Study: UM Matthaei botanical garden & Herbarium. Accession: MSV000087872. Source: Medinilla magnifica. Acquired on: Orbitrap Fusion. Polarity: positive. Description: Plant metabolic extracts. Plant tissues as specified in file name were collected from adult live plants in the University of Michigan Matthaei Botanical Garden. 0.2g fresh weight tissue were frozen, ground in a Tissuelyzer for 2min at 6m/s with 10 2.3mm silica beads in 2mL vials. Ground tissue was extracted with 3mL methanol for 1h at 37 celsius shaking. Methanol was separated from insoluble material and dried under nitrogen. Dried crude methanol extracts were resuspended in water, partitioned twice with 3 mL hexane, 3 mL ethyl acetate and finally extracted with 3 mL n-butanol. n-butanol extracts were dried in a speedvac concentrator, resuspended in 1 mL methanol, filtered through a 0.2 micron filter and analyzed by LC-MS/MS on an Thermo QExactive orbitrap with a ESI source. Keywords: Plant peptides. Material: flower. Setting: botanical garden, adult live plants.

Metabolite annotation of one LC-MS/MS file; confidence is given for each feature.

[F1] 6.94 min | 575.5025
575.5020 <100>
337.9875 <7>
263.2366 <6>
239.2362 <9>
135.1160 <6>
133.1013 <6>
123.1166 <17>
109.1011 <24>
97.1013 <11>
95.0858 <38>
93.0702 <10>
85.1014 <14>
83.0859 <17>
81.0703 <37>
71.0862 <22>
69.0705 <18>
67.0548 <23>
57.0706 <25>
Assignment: Ion C37H67O4+, likely [M+H-H2O]+ of C37H68O5; structure open. Class: Glycerolipids.
Peak formulas, by exact mass: m/z 57.0706 C4H9+; m/z 67.0548 C5H7+; m/z 69.0705 C5H9+; m/z 71.0862 C5H11+; m/z 81.0703 C6H9+; m/z 83.0859 C6H11+; m/z 85.1014 C6H13+; m/z 93.0702 C7H9+; m/z 95.0858 C7H11+; m/z 97.1013 C7H13+; m/z 109.1011 C8H13+; m/z 123.1166 C9H15+; m/z 133.1013 C10H13+; m/z 135.1160 C10H15+; m/z 239.2362 C16H31O+; m/z 263.2366 C18H31O+; m/z 575.5020 precursor

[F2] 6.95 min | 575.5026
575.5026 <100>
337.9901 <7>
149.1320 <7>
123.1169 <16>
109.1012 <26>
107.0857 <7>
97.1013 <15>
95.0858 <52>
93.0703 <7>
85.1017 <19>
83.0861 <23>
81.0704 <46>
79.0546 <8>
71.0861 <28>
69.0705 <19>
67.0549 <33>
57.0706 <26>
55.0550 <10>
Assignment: Ion C37H67O4+, likely [M+H-H2O]+ of C37H68O5; structure open. Class: Glycerolipids.
Peak formulas, by exact mass: m/z 55.0550 C4H7+; m/z 57.0706 C4H9+; m/z 67.0549 C5H7+; m/z 69.0705 C5H9+; m/z 71.0861 C5H11+; m/z 79.0546 C6H7+; m/z 81.0704 C6H9+; m/z 83.0861 C6H11+; m/z 85.1017 C6H13+; m/z 93.0703 C7H9+; m/z 95.0858 C7H11+; m/z 97.1013 C7H13+; m/z 107.0857 C8H11+; m/z 109.1012 C8H13+; m/z 123.1169 C9H15+; m/z 149.1320 C11H17+; m/z 575.5026 precursor

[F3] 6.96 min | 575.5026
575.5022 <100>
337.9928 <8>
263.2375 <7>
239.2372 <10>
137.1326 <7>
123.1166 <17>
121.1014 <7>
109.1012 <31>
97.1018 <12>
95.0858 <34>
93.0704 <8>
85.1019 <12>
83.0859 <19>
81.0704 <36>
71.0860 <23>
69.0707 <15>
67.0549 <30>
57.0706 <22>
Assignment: Ion C37H67O4+, likely [M+H-H2O]+ of C37H68O5; structure open. Class: Glycerolipids.
Peak formulas, by exact mass: m/z 57.0706 C4H9+; m/z 67.0549 C5H7+; m/z 69.0707 C5H9+; m/z 71.0860 C5H11+; m/z 81.0704 C6H9+; m/z 83.0859 C6H11+; m/z 85.1019 C6H13+; m/z 93.0704 C7H9+; m/z 95.0858 C7H11+; m/z 97.1018 C7H13+; m/z 109.1012 C8H13+; m/z 121.1014 C9H13+; m/z 123.1166 C9H15+; m/z 137.1326 C10H17+; m/z 239.2372 C16H31O+; m/z 263.2375 C18H31O+; m/z 575.5022 precursor

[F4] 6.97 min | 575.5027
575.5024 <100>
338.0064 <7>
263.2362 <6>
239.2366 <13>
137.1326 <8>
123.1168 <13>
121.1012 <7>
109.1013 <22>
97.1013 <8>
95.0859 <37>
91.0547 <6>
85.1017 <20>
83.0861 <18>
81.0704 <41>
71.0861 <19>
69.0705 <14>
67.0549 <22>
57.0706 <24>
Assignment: Ion C37H67O4+, likely [M+H-H2O]+ of C37H68O5; structure open. Class: Glycerolipids.
Peak formulas, by exact mass: m/z 57.0706 C4H9+; m/z 67.0549 C5H7+; m/z 69.0705 C5H9+; m/z 71.0861 C5H11+; m/z 81.0704 C6H9+; m/z 83.0861 C6H11+; m/z 85.1017 C6H13+; m/z 91.0547 C7H7+; m/z 95.0859 C7H11+; m/z 97.1013 C7H13+; m/z 109.1013 C8H13+; m/z 121.1012 C9H13+; m/z 123.1168 C9H15+; m/z 137.1326 C10H17+; m/z 239.2366 C16H31O+; m/z 263.2362 C18H31O+; m/z 575.5024 precursor

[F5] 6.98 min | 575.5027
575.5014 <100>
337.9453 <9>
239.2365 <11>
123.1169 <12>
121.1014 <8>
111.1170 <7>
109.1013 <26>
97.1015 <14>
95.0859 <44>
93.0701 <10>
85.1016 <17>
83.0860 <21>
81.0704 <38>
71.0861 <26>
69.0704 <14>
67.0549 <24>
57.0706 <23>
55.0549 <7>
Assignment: Ion C37H67O4+, likely [M+H-H2O]+ of C37H68O5; structure open. Class: Glycerolipids.
Peak formulas, by exact mass: m/z 55.0549 C4H7+; m/z 57.0706 C4H9+; m/z 67.0549 C5H7+; m/z 69.0704 C5H9+; m/z 71.0861 C5H11+; m/z 81.0704 C6H9+; m/z 83.0860 C6H11+; m/z 85.1016 C6H13+; m/z 93.0701 C7H9+; m/z 95.0859 C7H11+; m/z 97.1015 C7H13+; m/z 109.1013 C8H13+; m/z 111.1170 C8H15+; m/z 121.1014 C9H13+; m/z 123.1169 C9H15+; m/z 239.2365 C16H31O+; m/z 575.5014 precursor

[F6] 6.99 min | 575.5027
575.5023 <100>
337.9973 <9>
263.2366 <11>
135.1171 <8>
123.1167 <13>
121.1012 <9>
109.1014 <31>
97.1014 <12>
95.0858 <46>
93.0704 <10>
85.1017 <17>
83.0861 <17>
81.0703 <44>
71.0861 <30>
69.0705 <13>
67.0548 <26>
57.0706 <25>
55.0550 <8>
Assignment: Ion C37H67O4+, likely [M+H-H2O]+ of C37H68O5; structure open. Class: Glycerolipids.
Peak formulas, by exact mass: m/z 55.0550 C4H7+; m/z 57.0706 C4H9+; m/z 67.0548 C5H7+; m/z 69.0705 C5H9+; m/z 71.0861 C5H11+; m/z 81.0703 C6H9+; m/z 83.0861 C6H11+; m/z 85.1017 C6H13+; m/z 93.0704 C7H9+; m/z 95.0858 C7H11+; m/z 97.1014 C7H13+; m/z 109.1014 C8H13+; m/z 121.1012 C9H13+; m/z 123.1167 C9H15+; m/z 135.1171 C10H15+; m/z 263.2366 C18H31O+; m/z 575.5023 precursor

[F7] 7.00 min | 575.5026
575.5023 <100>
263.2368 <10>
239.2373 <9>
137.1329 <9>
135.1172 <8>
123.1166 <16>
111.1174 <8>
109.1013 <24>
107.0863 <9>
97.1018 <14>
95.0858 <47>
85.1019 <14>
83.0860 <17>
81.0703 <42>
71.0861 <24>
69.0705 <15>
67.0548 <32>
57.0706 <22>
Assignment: Ion C37H67O4+, likely [M+H-H2O]+ of C37H68O5; structure open. Class: Glycerolipids.
Peak formulas, by exact mass: m/z 57.0706 C4H9+; m/z 67.0548 C5H7+; m/z 69.0705 C5H9+; m/z 71.0861 C5H11+; m/z 81.0703 C6H9+; m/z 83.0860 C6H11+; m/z 85.1019 C6H13+; m/z 95.0858 C7H11+; m/z 97.1018 C7H13+; m/z 107.0863 C8H11+; m/z 109.1013 C8H13+; m/z 111.1174 C8H15+; m/z 123.1166 C9H15+; m/z 135.1172 C10H15+; m/z 137.1329 C10H17+; m/z 239.2373 C16H31O+; m/z 263.2368 C18H31O+; m/z 575.5023 precursor

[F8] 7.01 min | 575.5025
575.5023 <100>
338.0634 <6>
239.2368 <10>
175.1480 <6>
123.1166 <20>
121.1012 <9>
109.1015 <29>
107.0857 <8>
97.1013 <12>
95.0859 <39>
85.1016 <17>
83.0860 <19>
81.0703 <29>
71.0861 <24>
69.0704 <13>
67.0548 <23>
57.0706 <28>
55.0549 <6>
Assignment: Ion C37H67O4+, likely [M+H-H2O]+ of C37H68O5; structure open. Class: Glycerolipids.
Peak formulas, by exact mass: m/z 55.0549 C4H7+; m/z 57.0706 C4H9+; m/z 67.0548 C5H7+; m/z 69.0704 C5H9+; m/z 71.0861 C5H11+; m/z 81.0703 C6H9+; m/z 83.0860 C6H11+; m/z 85.1016 C6H13+; m/z 95.0859 C7H11+; m/z 97.1013 C7H13+; m/z 107.0857 C8H11+; m/z 109.1015 C8H13+; m/z 121.1012 C9H13+; m/z 123.1166 C9H15+; m/z 175.1480 C13H19+; m/z 239.2368 C16H31O+; m/z 575.5023 precursor

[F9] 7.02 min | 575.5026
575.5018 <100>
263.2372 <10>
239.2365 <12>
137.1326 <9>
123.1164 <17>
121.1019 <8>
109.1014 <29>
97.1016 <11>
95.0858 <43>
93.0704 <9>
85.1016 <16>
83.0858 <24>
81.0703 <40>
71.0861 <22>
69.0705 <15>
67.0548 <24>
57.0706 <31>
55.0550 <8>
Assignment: Ion C37H67O4+, likely [M+H-H2O]+ of C37H68O5; structure open. Class: Glycerolipids.
Peak formulas, by exact mass: m/z 55.0550 C4H7+; m/z 57.0706 C4H9+; m/z 67.0548 C5H7+; m/z 69.0705 C5H9+; m/z 71.0861 C5H11+; m/z 81.0703 C6H9+; m/z 83.0858 C6H11+; m/z 85.1016 C6H13+; m/z 93.0704 C7H9+; m/z 95.0858 C7H11+; m/z 97.1016 C7H13+; m/z 109.1014 C8H13+; m/z 121.1019 C9H13+; m/z 123.1164 C9H15+; m/z 137.1326 C10H17+; m/z 239.2365 C16H31O+; m/z 263.2372 C18H31O+; m/z 575.5018 precursor

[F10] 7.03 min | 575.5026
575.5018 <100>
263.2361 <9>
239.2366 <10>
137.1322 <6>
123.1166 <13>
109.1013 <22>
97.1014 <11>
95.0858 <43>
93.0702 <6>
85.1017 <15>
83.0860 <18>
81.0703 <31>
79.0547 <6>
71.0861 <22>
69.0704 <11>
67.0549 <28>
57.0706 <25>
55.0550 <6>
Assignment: Ion C37H67O4+, likely [M+H-H2O]+ of C37H68O5; structure open. Class: Glycerolipids.
Peak formulas, by exact mass: m/z 55.0550 C4H7+; m/z 57.0706 C4H9+; m/z 67.0549 C5H7+; m/z 69.0704 C5H9+; m/z 71.0861 C5H11+; m/z 79.0547 C6H7+; m/z 81.0703 C6H9+; m/z 83.0860 C6H11+; m/z 85.1017 C6H13+; m/z 93.0702 C7H9+; m/z 95.0858 C7H11+; m/z 97.1014 C7H13+; m/z 109.1013 C8H13+; m/z 123.1166 C9H15+; m/z 137.1322 C10H17+; m/z 239.2366 C16H31O+; m/z 263.2361 C18H31O+; m/z 575.5018 precursor

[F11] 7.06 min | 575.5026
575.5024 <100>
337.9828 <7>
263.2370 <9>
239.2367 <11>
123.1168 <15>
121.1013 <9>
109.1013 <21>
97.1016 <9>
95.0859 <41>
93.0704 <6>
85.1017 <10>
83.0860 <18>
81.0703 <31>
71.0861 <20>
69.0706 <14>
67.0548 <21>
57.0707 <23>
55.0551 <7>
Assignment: Ion C37H67O4+, likely [M+H-H2O]+ of C37H68O5; structure open. Class: Glycerolipids.
Peak formulas, by exact mass: m/z 55.0551 C4H7+; m/z 57.0707 C4H9+; m/z 67.0548 C5H7+; m/z 69.0706 C5H9+; m/z 71.0861 C5H11+; m/z 81.0703 C6H9+; m/z 83.0860 C6H11+; m/z 85.1017 C6H13+; m/z 93.0704 C7H9+; m/z 95.0859 C7H11+; m/z 97.1016 C7H13+; m/z 109.1013 C8H13+; m/z 121.1013 C9H13+; m/z 123.1168 C9H15+; m/z 239.2367 C16H31O+; m/z 263.2370 C18H31O+; m/z 575.5024 precursor

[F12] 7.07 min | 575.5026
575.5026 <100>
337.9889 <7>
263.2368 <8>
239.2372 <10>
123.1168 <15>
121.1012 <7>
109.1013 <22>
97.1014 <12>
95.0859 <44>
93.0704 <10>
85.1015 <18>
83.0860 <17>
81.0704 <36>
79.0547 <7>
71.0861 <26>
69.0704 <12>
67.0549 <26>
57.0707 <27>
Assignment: Ion C37H67O4+, likely [M+H-H2O]+ of C37H68O5; structure open. Class: Glycerolipids.
Peak formulas, by exact mass: m/z 57.0707 C4H9+; m/z 67.0549 C5H7+; m/z 69.0704 C5H9+; m/z 71.0861 C5H11+; m/z 79.0547 C6H7+; m/z 81.0704 C6H9+; m/z 83.0860 C6H11+; m/z 85.1015 C6H13+; m/z 93.0704 C7H9+; m/z 95.0859 C7H11+; m/z 97.1014 C7H13+; m/z 109.1013 C8H13+; m/z 121.1012 C9H13+; m/z 123.1168 C9H15+; m/z 239.2372 C16H31O+; m/z 263.2368 C18H31O+; m/z 575.5026 precursor

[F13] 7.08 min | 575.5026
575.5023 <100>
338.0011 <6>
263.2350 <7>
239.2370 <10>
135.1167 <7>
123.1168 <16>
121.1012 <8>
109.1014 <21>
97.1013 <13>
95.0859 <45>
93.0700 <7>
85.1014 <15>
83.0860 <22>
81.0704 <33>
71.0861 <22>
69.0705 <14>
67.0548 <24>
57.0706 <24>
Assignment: Ion C37H67O4+, likely [M+H-H2O]+ of C37H68O5; structure open. Class: Glycerolipids.
Peak formulas, by exact mass: m/z 57.0706 C4H9+; m/z 67.0548 C5H7+; m/z 69.0705 C5H9+; m/z 71.0861 C5H11+; m/z 81.0704 C6H9+; m/z 83.0860 C6H11+; m/z 85.1014 C6H13+; m/z 93.0700 C7H9+; m/z 95.0859 C7H11+; m/z 97.1013 C7H13+; m/z 109.1014 C8H13+; m/z 121.1012 C9H13+; m/z 123.1168 C9H15+; m/z 135.1167 C10H15+; m/z 239.2370 C16H31O+; m/z 575.5023 precursor

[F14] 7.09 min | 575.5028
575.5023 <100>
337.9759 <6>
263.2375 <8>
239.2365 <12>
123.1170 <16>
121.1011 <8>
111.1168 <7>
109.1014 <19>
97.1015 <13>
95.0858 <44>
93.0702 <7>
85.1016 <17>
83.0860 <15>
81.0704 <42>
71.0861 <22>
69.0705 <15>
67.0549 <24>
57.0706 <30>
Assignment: Ion C37H67O4+, likely [M+H-H2O]+ of C37H68O5; structure open. Class: Glycerolipids.
Peak formulas, by exact mass: m/z 57.0706 C4H9+; m/z 67.0549 C5H7+; m/z 69.0705 C5H9+; m/z 71.0861 C5H11+; m/z 81.0704 C6H9+; m/z 83.0860 C6H11+; m/z 85.1016 C6H13+; m/z 93.0702 C7H9+; m/z 95.0858 C7H11+; m/z 97.1015 C7H13+; m/z 109.1014 C8H13+; m/z 111.1168 C8H15+; m/z 121.1011 C9H13+; m/z 123.1170 C9H15+; m/z 239.2365 C16H31O+; m/z 263.2375 C18H31O+; m/z 575.5023 precursor

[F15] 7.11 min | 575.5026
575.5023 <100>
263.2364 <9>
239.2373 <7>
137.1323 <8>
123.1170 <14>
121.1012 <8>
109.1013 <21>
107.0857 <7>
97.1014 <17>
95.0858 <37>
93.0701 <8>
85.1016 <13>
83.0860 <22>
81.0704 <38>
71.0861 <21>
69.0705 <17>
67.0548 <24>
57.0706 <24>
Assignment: Ion C37H67O4+, likely [M+H-H2O]+ of C37H68O5; structure open. Class: Glycerolipids.
Peak formulas, by exact mass: m/z 57.0706 C4H9+; m/z 67.0548 C5H7+; m/z 69.0705 C5H9+; m/z 71.0861 C5H11+; m/z 81.0704 C6H9+; m/z 83.0860 C6H11+; m/z 85.1016 C6H13+; m/z 93.0701 C7H9+; m/z 95.0858 C7H11+; m/z 97.1014 C7H13+; m/z 107.0857 C8H11+; m/z 109.1013 C8H13+; m/z 121.1012 C9H13+; m/z 123.1170 C9H15+; m/z 137.1323 C10H17+; m/z 239.2373 C16H31O+; m/z 263.2364 C18H31O+; m/z 575.5023 precursor

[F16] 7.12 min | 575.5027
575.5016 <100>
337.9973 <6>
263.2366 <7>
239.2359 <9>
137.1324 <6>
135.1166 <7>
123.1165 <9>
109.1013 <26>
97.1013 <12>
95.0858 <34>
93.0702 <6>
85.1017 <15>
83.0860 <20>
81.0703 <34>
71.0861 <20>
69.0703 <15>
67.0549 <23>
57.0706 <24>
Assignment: Ion C37H67O4+, likely [M+H-H2O]+ of C37H68O5; structure open. Class: Glycerolipids.
Peak formulas, by exact mass: m/z 57.0706 C4H9+; m/z 67.0549 C5H7+; m/z 69.0703 C5H9+; m/z 71.0861 C5H11+; m/z 81.0703 C6H9+; m/z 83.0860 C6H11+; m/z 85.1017 C6H13+; m/z 93.0702 C7H9+; m/z 95.0858 C7H11+; m/z 97.1013 C7H13+; m/z 109.1013 C8H13+; m/z 123.1165 C9H15+; m/z 135.1166 C10H15+; m/z 137.1324 C10H17+; m/z 239.2359 C16H31O+; m/z 263.2366 C18H31O+; m/z 575.5016 precursor

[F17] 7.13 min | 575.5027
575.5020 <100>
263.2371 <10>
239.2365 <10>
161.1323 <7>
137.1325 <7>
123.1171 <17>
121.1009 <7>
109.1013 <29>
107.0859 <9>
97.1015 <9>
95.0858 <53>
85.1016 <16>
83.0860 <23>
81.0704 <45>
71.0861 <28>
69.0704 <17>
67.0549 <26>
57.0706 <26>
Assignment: Ion C37H67O4+, likely [M+H-H2O]+ of C37H68O5; structure open.
Peak formulas, by exact mass: m/z 57.0706 C4H9+; m/z 67.0549 C5H7+; m/z 69.0704 C5H9+; m/z 71.0861 C5H11+; m/z 81.0704 C6H9+; m/z 83.0860 C6H11+; m/z 85.1016 C6H13+; m/z 95.0858 C7H11+; m/z 97.1015 C7H13+; m/z 107.0859 C8H11+; m/z 109.1013 C8H13+; m/z 121.1009 C9H13+; m/z 123.1171 C9H15+; m/z 137.1325 C10H17+; m/z 161.1323 C12H17+; m/z 239.2365 C16H31O+; m/z 263.2371 C18H31O+; m/z 575.5020 precursor

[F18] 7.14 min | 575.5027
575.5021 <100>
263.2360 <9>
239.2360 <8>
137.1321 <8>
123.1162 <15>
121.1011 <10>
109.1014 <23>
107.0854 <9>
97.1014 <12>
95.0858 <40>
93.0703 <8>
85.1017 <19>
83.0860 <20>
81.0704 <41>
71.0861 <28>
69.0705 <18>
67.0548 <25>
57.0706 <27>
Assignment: Ion C37H67O4+, likely [M+H-H2O]+ of C37H68O5; structure open. Class: Glycerolipids.
Peak formulas, by exact mass: m/z 57.0706 C4H9+; m/z 67.0548 C5H7+; m/z 69.0705 C5H9+; m/z 71.0861 C5H11+; m/z 81.0704 C6H9+; m/z 83.0860 C6H11+; m/z 85.1017 C6H13+; m/z 93.0703 C7H9+; m/z 95.0858 C7H11+; m/z 97.1014 C7H13+; m/z 107.0854 C8H11+; m/z 109.1014 C8H13+; m/z 121.1011 C9H13+; m/z 123.1162 C9H15+; m/z 137.1321 C10H17+; m/z 239.2360 C16H31O+; m/z 263.2360 C18H31O+; m/z 575.5021 precursor

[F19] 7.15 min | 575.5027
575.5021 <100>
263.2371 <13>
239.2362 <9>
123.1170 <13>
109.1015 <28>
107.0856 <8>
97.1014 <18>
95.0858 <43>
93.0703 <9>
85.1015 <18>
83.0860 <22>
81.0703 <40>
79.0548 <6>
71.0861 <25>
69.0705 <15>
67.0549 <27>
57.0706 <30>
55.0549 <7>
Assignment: The ion is C37H67O4+. Class: Glycerolipids.
Peak formulas, by exact mass: m/z 55.0549 C4H7+; m/z 57.0706 C4H9+; m/z 67.0549 C5H7+; m/z 69.0705 C5H9+; m/z 71.0861 C5H11+; m/z 79.0548 C6H7+; m/z 81.0703 C6H9+; m/z 83.0860 C6H11+; m/z 85.1015 C6H13+; m/z 93.0703 C7H9+; m/z 95.0858 C7H11+; m/z 97.1014 C7H13+; m/z 107.0856 C8H11+; m/z 109.1015 C8H13+; m/z 123.1170 C9H15+; m/z 239.2362 C16H31O+; m/z 263.2371 C18H31O+; m/z 575.5021 precursor

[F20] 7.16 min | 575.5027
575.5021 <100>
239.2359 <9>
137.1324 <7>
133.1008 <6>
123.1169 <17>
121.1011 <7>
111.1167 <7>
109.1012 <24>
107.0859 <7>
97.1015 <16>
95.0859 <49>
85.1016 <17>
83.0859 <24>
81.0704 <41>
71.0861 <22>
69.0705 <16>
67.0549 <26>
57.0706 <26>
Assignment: The ion is C37H67O4+. Class: Glycerolipids.
Peak formulas, by exact mass: m/z 57.0706 C4H9+; m/z 67.0549 C5H7+; m/z 69.0705 C5H9+; m/z 71.0861 C5H11+; m/z 81.0704 C6H9+; m/z 83.0859 C6H11+; m/z 85.1016 C6H13+; m/z 95.0859 C7H11+; m/z 97.1015 C7H13+; m/z 107.0859 C8H11+; m/z 109.1012 C8H13+; m/z 111.1167 C8H15+; m/z 121.1011 C9H13+; m/z 123.1169 C9H15+; m/z 133.1008 C10H13+; m/z 137.1324 C10H17+; m/z 575.5021 precursor

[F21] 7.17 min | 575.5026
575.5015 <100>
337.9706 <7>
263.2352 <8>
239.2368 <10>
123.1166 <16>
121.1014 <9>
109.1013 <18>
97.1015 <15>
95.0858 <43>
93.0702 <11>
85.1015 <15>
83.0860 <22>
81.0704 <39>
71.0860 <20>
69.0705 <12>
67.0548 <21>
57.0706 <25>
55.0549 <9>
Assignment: The ion is C37H67O4+. Class: Glycerolipids.
Peak formulas, by exact mass: m/z 55.0549 C4H7+; m/z 57.0706 C4H9+; m/z 67.0548 C5H7+; m/z 69.0705 C5H9+; m/z 71.0860 C5H11+; m/z 81.0704 C6H9+; m/z 83.0860 C6H11+; m/z 85.1015 C6H13+; m/z 93.0702 C7H9+; m/z 95.0858 C7H11+; m/z 97.1015 C7H13+; m/z 109.1013 C8H13+; m/z 121.1014 C9H13+; m/z 123.1166 C9H15+; m/z 239.2368 C16H31O+; m/z 575.5015 precursor

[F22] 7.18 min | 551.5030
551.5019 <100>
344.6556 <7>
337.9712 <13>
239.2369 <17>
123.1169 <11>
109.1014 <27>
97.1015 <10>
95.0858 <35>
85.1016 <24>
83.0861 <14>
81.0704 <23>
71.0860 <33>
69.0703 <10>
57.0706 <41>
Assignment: The ion is C35H67O4+. Class: Glycerolipids.
Peak formulas, by exact mass: m/z 57.0706 C4H9+; m/z 69.0703 C5H9+; m/z 71.0860 C5H11+; m/z 81.0704 C6H9+; m/z 83.0861 C6H11+; m/z 85.1016 C6H13+; m/z 95.0858 C7H11+; m/z 97.1015 C7H13+; m/z 109.1014 C8H13+; m/z 123.1169 C9H15+; m/z 239.2369 C16H31O+; m/z 551.5019 precursor

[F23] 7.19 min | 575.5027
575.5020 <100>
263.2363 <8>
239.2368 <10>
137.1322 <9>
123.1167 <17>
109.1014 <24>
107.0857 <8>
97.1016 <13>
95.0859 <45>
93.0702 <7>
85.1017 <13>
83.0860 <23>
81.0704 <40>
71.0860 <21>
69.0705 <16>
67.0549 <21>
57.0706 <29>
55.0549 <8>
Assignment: The ion is C37H67O4+.
Peak formulas, by exact mass: m/z 55.0549 C4H7+; m/z 57.0706 C4H9+; m/z 67.0549 C5H7+; m/z 69.0705 C5H9+; m/z 71.0860 C5H11+; m/z 81.0704 C6H9+; m/z 83.0860 C6H11+; m/z 85.1017 C6H13+; m/z 93.0702 C7H9+; m/z 95.0859 C7H11+; m/z 97.1016 C7H13+; m/z 107.0857 C8H11+; m/z 109.1014 C8H13+; m/z 123.1167 C9H15+; m/z 137.1322 C10H17+; m/z 239.2368 C16H31O+; m/z 263.2363 C18H31O+; m/z 575.5020 precursor

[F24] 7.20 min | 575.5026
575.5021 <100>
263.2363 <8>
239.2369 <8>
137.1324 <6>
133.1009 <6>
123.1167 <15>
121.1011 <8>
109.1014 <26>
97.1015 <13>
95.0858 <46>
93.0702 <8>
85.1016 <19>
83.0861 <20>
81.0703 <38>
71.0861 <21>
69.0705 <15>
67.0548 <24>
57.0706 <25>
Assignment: The ion is C37H67O4+. Class: Glycerolipids.
Peak formulas, by exact mass: m/z 57.0706 C4H9+; m/z 67.0548 C5H7+; m/z 69.0705 C5H9+; m/z 71.0861 C5H11+; m/z 81.0703 C6H9+; m/z 83.0861 C6H11+; m/z 85.1016 C6H13+; m/z 93.0702 C7H9+; m/z 95.0858 C7H11+; m/z 97.1015 C7H13+; m/z 109.1014 C8H13+; m/z 121.1011 C9H13+; m/z 123.1167 C9H15+; m/z 133.1009 C10H13+; m/z 137.1324 C10H17+; m/z 239.2369 C16H31O+; m/z 263.2363 C18H31O+; m/z 575.5021 precursor

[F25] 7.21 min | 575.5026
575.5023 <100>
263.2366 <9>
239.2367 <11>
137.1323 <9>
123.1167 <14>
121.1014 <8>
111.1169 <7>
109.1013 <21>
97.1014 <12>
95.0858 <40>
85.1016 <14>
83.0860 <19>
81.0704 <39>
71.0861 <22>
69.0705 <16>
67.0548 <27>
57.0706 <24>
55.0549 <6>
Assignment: The ion is C37H67O4+. Class: Glycerolipids.
Peak formulas, by exact mass: m/z 55.0549 C4H7+; m/z 57.0706 C4H9+; m/z 67.0548 C5H7+; m/z 69.0705 C5H9+; m/z 71.0861 C5H11+; m/z 81.0704 C6H9+; m/z 83.0860 C6H11+; m/z 85.1016 C6H13+; m/z 95.0858 C7H11+; m/z 97.1014 C7H13+; m/z 109.1013 C8H13+; m/z 111.1169 C8H15+; m/z 121.1014 C9H13+; m/z 123.1167 C9H15+; m/z 137.1323 C10H17+; m/z 239.2367 C16H31O+; m/z 263.2366 C18H31O+; m/z 575.5023 precursor

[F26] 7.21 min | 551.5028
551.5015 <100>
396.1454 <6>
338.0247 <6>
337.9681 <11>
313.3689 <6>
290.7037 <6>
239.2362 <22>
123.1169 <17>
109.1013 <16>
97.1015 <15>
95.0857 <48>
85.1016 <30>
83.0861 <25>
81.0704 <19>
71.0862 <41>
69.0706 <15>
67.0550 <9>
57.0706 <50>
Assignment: The ion is C35H67O4+.
Peak formulas, by exact mass: m/z 57.0706 C4H9+; m/z 67.0550 C5H7+; m/z 69.0706 C5H9+; m/z 71.0862 C5H11+; m/z 81.0704 C6H9+; m/z 83.0861 C6H11+; m/z 85.1016 C6H13+; m/z 95.0857 C7H11+; m/z 97.1015 C7H13+; m/z 109.1013 C8H13+; m/z 123.1169 C9H15+; m/z 239.2362 C16H31O+; m/z 551.5015 precursor

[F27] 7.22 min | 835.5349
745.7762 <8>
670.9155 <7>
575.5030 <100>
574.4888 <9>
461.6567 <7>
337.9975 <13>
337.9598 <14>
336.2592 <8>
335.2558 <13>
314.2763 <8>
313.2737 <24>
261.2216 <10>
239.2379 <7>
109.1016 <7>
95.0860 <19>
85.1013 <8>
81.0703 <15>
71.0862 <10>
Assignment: Ion C43H80O13P+, likely [M+H]+ of C43H79O13P; structure open. Class: Glycerophospholipids.
Peak formulas, by exact mass: m/z 71.0862 C5H11+; m/z 81.0703 C6H9+; m/z 85.1013 C6H13+; m/z 95.0860 C7H11+; m/z 109.1016 C8H13+; m/z 239.2379 C16H31O+; m/z 261.2216 C18H29O+; m/z 313.2737 C19H37O3+; m/z 575.5030 C37H67O4+

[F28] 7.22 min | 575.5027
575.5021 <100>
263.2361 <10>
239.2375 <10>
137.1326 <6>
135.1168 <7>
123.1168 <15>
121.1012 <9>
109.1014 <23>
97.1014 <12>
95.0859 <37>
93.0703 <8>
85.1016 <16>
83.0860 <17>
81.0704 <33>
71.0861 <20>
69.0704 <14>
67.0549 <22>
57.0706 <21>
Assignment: The ion is C37H67O4+. Class: Glycerolipids.
Peak formulas, by exact mass: m/z 57.0706 C4H9+; m/z 67.0549 C5H7+; m/z 69.0704 C5H9+; m/z 71.0861 C5H11+; m/z 81.0704 C6H9+; m/z 83.0860 C6H11+; m/z 85.1016 C6H13+; m/z 93.0703 C7H9+; m/z 95.0859 C7H11+; m/z 97.1014 C7H13+; m/z 109.1014 C8H13+; m/z 121.1012 C9H13+; m/z 123.1168 C9H15+; m/z 135.1168 C10H15+; m/z 137.1326 C10H17+; m/z 239.2375 C16H31O+; m/z 263.2361 C18H31O+; m/z 575.5021 precursor

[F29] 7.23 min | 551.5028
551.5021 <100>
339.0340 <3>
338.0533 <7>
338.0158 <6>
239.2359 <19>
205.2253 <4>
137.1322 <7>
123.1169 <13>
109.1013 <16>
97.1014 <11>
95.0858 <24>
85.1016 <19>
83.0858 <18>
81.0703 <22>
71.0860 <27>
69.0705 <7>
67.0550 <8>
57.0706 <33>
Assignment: The ion is C35H67O4+. Class: Glycerolipids.
Peak formulas, by exact mass: m/z 57.0706 C4H9+; m/z 67.0550 C5H7+; m/z 69.0705 C5H9+; m/z 71.0860 C5H11+; m/z 81.0703 C6H9+; m/z 83.0858 C6H11+; m/z 85.1016 C6H13+; m/z 95.0858 C7H11+; m/z 97.1014 C7H13+; m/z 109.1013 C8H13+; m/z 123.1169 C9H15+; m/z 137.1322 C10H17+; m/z 239.2359 C16H31O+; m/z 551.5021 precursor
